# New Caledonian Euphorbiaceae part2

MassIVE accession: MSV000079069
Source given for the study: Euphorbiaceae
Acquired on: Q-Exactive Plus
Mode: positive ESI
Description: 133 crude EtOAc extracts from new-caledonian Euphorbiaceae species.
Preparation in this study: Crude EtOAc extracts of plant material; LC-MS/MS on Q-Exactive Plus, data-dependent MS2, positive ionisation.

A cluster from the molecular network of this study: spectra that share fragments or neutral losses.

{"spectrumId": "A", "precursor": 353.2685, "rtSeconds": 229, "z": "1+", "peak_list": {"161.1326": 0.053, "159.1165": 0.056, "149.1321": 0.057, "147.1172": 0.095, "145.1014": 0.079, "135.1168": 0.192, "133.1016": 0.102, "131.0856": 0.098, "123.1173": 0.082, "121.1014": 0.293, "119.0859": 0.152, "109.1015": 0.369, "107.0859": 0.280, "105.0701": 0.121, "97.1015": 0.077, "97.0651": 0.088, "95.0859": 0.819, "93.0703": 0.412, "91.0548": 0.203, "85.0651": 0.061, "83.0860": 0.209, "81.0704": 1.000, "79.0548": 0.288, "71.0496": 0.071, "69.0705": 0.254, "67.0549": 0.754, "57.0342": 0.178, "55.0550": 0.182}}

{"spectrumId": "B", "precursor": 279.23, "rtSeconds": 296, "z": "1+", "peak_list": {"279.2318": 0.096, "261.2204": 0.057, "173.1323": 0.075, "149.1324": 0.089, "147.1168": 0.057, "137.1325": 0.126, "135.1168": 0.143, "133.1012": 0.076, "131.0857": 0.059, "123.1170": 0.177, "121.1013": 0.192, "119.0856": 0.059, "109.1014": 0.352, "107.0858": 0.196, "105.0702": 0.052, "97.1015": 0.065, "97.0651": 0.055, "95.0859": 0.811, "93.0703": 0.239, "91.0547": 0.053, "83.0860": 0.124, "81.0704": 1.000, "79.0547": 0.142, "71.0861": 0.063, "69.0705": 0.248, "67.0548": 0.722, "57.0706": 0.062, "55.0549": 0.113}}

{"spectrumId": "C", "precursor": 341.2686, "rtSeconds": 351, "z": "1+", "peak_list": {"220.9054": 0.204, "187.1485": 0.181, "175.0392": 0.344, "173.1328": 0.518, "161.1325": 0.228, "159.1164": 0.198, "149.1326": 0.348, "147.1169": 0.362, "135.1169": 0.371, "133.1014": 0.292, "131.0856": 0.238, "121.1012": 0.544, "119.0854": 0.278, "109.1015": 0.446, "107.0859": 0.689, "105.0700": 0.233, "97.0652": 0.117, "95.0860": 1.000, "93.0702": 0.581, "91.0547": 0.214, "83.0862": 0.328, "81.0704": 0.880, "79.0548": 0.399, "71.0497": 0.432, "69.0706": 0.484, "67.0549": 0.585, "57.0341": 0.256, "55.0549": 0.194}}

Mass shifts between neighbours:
A = B +C3H6O2 (74.0385)
A = C +C (11.9999)

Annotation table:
A: MG 18:3, C21H36O4, [M+H]+ (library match).
B: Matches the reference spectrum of FA 18:2;O: C18H32O3, ion [M+H-H2O]+. Compound class: fatty acid.
C: C20H36O4, [M+H]+: 11-deoxy Prostaglandin F1-beta or an isomer (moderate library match). C(CCCCCC(=O)O)C1C(O)CCC1C=CC(O)CCCCC. Compound class: Lipids and lipid-like molecules / Fatty Acyls.
